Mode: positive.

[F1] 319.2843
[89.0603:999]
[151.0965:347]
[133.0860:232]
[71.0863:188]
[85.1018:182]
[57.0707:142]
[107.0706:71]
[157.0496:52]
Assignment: [M+H]+, C18H38O4, CCCCCCCCCCCCOCCOCCOCCO, Triethylene Glycol Monododecyl Ether [level 2] Chain, branch and double-bond positions are not determined. Observed at 3187 s.
Peaks:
- 151.0965 C6H15O4+
- 107.0706 C4H11O3+
- 85.1018 C6H13+
- 71.0863 C5H11+
- 57.0707 C4H9+

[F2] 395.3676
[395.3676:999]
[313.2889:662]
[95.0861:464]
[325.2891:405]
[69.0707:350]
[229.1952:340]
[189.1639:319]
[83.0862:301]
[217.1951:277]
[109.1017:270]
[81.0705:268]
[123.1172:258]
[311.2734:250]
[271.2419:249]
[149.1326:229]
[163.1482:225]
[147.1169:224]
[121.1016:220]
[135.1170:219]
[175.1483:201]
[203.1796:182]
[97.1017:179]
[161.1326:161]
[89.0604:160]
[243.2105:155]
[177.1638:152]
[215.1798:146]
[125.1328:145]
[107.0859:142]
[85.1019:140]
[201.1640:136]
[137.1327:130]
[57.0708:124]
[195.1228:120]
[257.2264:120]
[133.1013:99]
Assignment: Composition C29H47+; not identified further. Class: Steroids and steroid derivatives. Observed at 3211 s.
Peaks:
- 395.3676 precursor
- 325.2891 C24H37+ loss of C5H10
- 313.2889 C23H37+ loss of C6H10
- 311.2734 C23H35+ loss of C6H12
- 271.2419 C20H31+
- 257.2264 C19H29+
- 243.2105 C18H27+
- 229.1952 C17H25+
- 217.1951 C16H25+
- 215.1798 C16H23+
- 203.1796 C15H23+
- 201.1640 C15H21+
- 189.1639 C14H21+
- 177.1638 C13H21+
- 175.1483 C13H19+
- 163.1482 C12H19+
- 161.1326 C12H17+
- 149.1326 C11H17+
- 147.1169 C11H15+
- 137.1327 C10H17+
- 135.1170 C10H15+
- 133.1013 C10H13+
- 125.1328 C9H17+
- 123.1172 C9H15+
- 121.1016 C9H13+
- 109.1017 C8H13+
- 107.0859 C8H11+
- 97.1017 C7H13+
- 95.0861 C7H11+
- 85.1019 C6H13+
- 83.0862 C6H11+
- 81.0705 C6H9+
- 69.0707 C5H9+
- 57.0708 C4H9+

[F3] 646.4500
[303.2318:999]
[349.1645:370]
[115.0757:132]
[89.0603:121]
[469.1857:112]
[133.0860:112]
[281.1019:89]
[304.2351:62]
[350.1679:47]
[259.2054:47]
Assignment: Composition C32H65NNaO10+; not identified further. Another ion of the same compound would help confirm this. Observed at 3219 s.
Peaks:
- 133.0860 C6H13O3+
- 115.0757 C6H11O2+
- 89.0603 C4H9O2+

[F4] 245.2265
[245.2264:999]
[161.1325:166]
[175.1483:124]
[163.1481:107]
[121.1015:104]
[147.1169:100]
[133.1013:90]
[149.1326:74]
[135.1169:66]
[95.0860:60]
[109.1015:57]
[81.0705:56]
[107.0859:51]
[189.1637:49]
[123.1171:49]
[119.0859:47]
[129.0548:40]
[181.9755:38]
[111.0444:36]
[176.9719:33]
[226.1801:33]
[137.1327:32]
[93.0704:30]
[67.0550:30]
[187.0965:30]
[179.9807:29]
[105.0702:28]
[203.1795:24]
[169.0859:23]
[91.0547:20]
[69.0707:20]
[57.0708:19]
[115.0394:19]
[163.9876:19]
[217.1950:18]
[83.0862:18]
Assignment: Composition C18H29+; not identified further. Observed at 3220 s.
Peaks:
- 245.2264 precursor
- 217.1950 C16H25+ loss of C2H4
- 203.1795 C15H23+ loss of C3H6
- 189.1637 C14H21+ loss of C4H8
- 175.1483 C13H19+ loss of C5H10
- 163.1481 C12H19+ loss of C6H10
- 161.1325 C12H17+ loss of C6H12
- 149.1326 C11H17+ loss of C7H12
- 147.1169 C11H15+ loss of C7H14
- 137.1327 C10H17+
- 135.1169 C10H15+
- 133.1013 C10H13+
- 123.1171 C9H15+
- 121.1015 C9H13+
- 119.0859 C9H11+
- 109.1015 C8H13+
- 107.0859 C8H11+
- 105.0702 C8H9+
- 95.0860 C7H11+
- 93.0704 C7H9+
- 91.0547 C7H7+
- 83.0862 C6H11+
- 81.0705 C6H9+
- 69.0707 C5H9+
- 67.0550 C5H7+
- 57.0708 C4H9+
Possible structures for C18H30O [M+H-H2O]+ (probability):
- octadeca-7,9,12,15-tetraen-6-ol, CCC=CCC=CCC=CC=CC(O)CCCCC, p=9%
- not listed, p=91%

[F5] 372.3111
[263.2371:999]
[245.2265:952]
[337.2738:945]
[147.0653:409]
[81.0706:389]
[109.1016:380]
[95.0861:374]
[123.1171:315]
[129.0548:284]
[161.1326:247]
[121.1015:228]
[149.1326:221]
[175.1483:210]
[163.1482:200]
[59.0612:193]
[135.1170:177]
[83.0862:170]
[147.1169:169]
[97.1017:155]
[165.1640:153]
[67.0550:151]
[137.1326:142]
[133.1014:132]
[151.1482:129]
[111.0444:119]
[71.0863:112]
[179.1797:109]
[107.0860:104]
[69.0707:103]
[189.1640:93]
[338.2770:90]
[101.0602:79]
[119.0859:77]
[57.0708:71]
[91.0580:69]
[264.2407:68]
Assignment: C21H38O4, [M+NH4]+: MG 18:2 or an isomer (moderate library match). (monoacylglycerol). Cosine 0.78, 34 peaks. Observed at 3222 s.
Peaks:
- 337.2738 C21H37O3+ loss of H2O + NH3
- 263.2371 C18H31O+
- 245.2265 C18H29+
- 189.1640 C14H21+
- 179.1797 C13H23+
- 175.1483 C13H19+
- 165.1640 C12H21+
- 163.1482 C12H19+
- 161.1326 C12H17+
- 151.1482 C11H19+
- 149.1326 C11H17+
- 147.1169 C11H15+
- 137.1326 C10H17+
- 135.1170 C10H15+
- 133.1014 C10H13+
- 123.1171 C9H15+
- 121.1015 C9H13+
- 119.0859 C9H11+
- 109.1016 C8H13+
- 107.0860 C8H11+
- 97.1017 C7H13+
- 95.0861 C7H11+
- 83.0862 C6H11+
- 81.0706 C6H9+
- 71.0863 C5H11+

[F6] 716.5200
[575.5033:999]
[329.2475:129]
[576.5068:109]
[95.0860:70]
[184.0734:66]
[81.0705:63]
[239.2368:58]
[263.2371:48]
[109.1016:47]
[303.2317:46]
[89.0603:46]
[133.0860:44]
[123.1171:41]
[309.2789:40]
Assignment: Composition C39H75NO8P+; not identified further. Class: Glycerophospholipids. Observed at 3232 s.
Peaks:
- 575.5033 C37H67O4+
- 329.2475 C22H33O2+
- 309.2789 C20H37O2+
- 303.2317 C20H31O2+
- 263.2371 C18H31O+
- 239.2368 C16H31O+
- 184.0734 C5H15NO4P+
- 123.1171 C9H15+
- 109.1016 C8H13+
- 95.0860 C7H11+
- 81.0705 C6H9+

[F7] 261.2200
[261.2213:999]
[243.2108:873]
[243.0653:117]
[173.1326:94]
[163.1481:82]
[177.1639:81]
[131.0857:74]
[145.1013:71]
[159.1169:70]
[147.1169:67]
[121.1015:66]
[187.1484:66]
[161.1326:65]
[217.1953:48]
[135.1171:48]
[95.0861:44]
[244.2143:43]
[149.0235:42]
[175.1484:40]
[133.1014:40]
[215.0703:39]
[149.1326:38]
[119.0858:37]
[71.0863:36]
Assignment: Composition C18H29O+; not identified further. Observed at 3238 s.
Peaks:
- 261.2213 precursor
- 243.2108 C18H27+ loss of H2O
- 217.1953 C16H25+ loss of C2H4O
- 187.1484 C14H19+ loss of C4H10O
- 177.1639 C13H21+ loss of C5H8O
- 175.1484 C13H19+ loss of C5H10O
- 173.1326 C13H17+ loss of C5H12O
- 163.1481 C12H19+ loss of C6H10O
- 161.1326 C12H17+
- 159.1169 C12H15+
- 149.1326 C11H17+
- 147.1169 C11H15+
- 145.1013 C11H13+
- 135.1171 C10H15+
- 133.1014 C10H13+
- 131.0857 C10H11+
- 121.1015 C9H13+
- 119.0858 C9H11+
- 95.0861 C7H11+
- 71.0863 C5H11+

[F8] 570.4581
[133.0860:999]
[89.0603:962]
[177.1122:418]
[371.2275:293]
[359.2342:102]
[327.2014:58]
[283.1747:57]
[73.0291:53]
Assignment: Likely formula C29H60O9 ([M+NH4]+, ion C29H64NO9+). Class: Organooxygen compounds. Observed at 3239 s.
Peaks:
- 371.2275 C16H35O9+
- 327.2014 C14H31O8+
- 283.1747 C12H27O7+
- 177.1122 C8H17O4+
- 133.0860 C6H13O3+
- 89.0603 C4H9O2+
- 73.0291 C3H5O2+
Possible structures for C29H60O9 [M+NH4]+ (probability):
- CCCCCCCCCCCC(C)OCCOCCOCCOCCOCCOCCOCCOCCO, p=26%
- CCCCCCCCCCCCCOCCOCCOCCOCCOCCOCCOCCOCCO, p=14%
- CCCCCCCCCCC(CC)OCCOCCOCCOCCOCCOCCOCCOCCO (in silico), p=4%
- CCCCCCC(CCCCCC)OCCOCCOCCOCCOCCOCCOCCOCCO (in silico), p=3%
- not listed, p=53%

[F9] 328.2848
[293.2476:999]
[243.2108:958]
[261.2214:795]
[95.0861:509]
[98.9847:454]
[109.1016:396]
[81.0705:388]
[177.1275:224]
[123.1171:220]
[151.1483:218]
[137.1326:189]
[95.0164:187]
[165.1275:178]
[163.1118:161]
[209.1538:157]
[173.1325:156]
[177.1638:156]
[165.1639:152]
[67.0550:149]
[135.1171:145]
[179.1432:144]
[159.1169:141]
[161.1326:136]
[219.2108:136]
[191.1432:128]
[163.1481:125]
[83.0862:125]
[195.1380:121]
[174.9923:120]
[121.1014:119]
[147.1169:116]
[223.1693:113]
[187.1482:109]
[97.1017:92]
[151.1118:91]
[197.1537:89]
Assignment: Likely formula C19H34O3 ([M+NH4]+, ion C19H38NO3+). Class: Fatty Acyls. Observed at 3242 s.
Peaks:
- 293.2476 C19H33O2+ loss of H2O + NH3
- 261.2214 C18H29O+ loss of CH9NO2
- 243.2108 C18H27+ loss of CH11NO3
- 219.2108 C16H27+
- 197.1537 C12H21O2+
- 179.1432 C12H19O+
- 177.1638 C13H21+
- 177.1275 C12H17O+
- 173.1325 C13H17+
- 165.1639 C12H21+
- 165.1275 C11H17O+
- 163.1481 C12H19+
- 163.1118 C11H15O+
- 161.1326 C12H17+
- 159.1169 C12H15+
- 151.1483 C11H19+
- 151.1118 C10H15O+
- 147.1169 C11H15+
- 137.1326 C10H17+
- 135.1171 C10H15+
- 123.1171 C9H15+
- 121.1014 C9H13+
- 109.1016 C8H13+
- 97.1017 C7H13+
- 95.0861 C7H11+
- 83.0862 C6H11+
- 81.0705 C6H9+
- 67.0550 C5H7+

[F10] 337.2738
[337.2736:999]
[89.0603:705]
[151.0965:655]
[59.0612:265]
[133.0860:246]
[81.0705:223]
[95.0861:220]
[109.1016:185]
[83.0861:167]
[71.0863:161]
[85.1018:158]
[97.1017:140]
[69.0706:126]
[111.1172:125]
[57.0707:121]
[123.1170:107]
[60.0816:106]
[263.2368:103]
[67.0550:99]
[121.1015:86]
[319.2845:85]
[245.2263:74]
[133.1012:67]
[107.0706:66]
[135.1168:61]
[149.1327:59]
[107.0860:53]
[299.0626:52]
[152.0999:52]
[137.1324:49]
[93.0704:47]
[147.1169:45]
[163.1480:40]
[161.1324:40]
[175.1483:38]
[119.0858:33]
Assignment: Composition C21H37O3+; not identified further. Observed at 3247 s.
Peaks:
- 337.2736 precursor
- 263.2368 C18H31O+ loss of C3H6O2
- 245.2263 C18H29+ loss of C3H8O3
- 175.1483 C13H19+
- 163.1480 C12H19+
- 161.1324 C12H17+
- 149.1327 C11H17+
- 147.1169 C11H15+
- 137.1324 C10H17+
- 135.1168 C10H15+
- 133.1012 C10H13+
- 123.1170 C9H15+
- 121.1015 C9H13+
- 119.0858 C9H11+
- 111.1172 C8H15+
- 109.1016 C8H13+
- 107.0860 C8H11+
- 107.0706 C4H11O3+
- 97.1017 C7H13+
- 95.0861 C7H11+
- 93.0704 C7H9+
- 85.1018 C6H13+
- 83.0861 C6H11+
- 81.0705 C6H9+
- 71.0863 C5H11+
- 69.0706 C5H9+
- 67.0550 C5H7+
- 57.0707 C4H9+

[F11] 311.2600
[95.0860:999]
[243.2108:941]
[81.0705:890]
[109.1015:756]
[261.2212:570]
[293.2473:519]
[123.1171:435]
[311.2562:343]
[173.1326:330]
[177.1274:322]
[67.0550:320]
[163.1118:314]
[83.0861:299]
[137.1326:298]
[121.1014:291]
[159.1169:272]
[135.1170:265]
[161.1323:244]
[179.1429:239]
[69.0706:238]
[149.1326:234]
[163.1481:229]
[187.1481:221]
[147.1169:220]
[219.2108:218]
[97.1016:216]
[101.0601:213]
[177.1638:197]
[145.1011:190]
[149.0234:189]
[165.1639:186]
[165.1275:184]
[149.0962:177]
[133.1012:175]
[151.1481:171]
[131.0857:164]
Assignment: Composition C19H35O3+; not identified further. Observed at 3251 s.
Peaks:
- 311.2562 precursor
- 293.2473 C19H33O2+ loss of H2O
- 261.2212 C18H29O+ loss of CH6O2
- 243.2108 C18H27+ loss of CH8O3
- 219.2108 C16H27+ loss of C3H8O3
- 179.1429 C12H19O+
- 177.1638 C13H21+
- 165.1639 C12H21+
- 165.1275 C11H17O+
- 163.1481 C12H19+
- 163.1118 C11H15O+
- 161.1323 C12H17+
- 159.1169 C12H15+
- 151.1481 C11H19+
- 149.1326 C11H17+
- 149.0962 C10H13O+
- 147.1169 C11H15+
- 145.1011 C11H13+
- 137.1326 C10H17+
- 135.1170 C10H15+
- 133.1012 C10H13+
- 131.0857 C10H11+
- 123.1171 C9H15+
- 121.1014 C9H13+
- 109.1015 C8H13+
- 101.0601 C5H9O2+
- 97.1016 C7H13+
- 95.0860 C7H11+
- 83.0861 C6H11+
- 81.0705 C6H9+
- 69.0706 C5H9+
- 67.0550 C5H7+

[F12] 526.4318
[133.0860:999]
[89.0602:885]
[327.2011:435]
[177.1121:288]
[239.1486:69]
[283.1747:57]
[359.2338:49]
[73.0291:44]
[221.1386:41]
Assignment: Likely formula C27H56O8 ([M+NH4]+, ion C27H60NO8+). Class: Organooxygen compounds. Observed at 3255 s.
Peaks:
- 327.2011 C14H31O8+
- 283.1747 C12H27O7+
- 239.1486 C10H23O6+
- 73.0291 C3H5O2+
Possible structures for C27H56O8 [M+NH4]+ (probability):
- CCCCCCCCCCCCCOCCOCCOCCOCCOCCOCCOCCO, p=19%
- CCCCCCCCCCCC(C)OCCOCCOCCOCCOCCOCCOCCO (in silico), p=10%
- not listed, p=71%

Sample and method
Sample origin: Aspergillus nidulans
MS platform: Q Exactive
Preparation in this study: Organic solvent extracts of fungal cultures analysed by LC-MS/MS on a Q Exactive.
This injection: strain: FGSC A4; extract: organic solvent extract; genotype: rpdA knockdown
Study: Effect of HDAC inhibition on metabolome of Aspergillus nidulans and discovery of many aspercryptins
